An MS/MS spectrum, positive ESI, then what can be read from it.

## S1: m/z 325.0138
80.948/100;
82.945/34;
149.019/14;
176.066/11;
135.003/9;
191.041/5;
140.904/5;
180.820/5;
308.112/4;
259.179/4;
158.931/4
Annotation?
Unassigned. Elutes at 0.3 min.
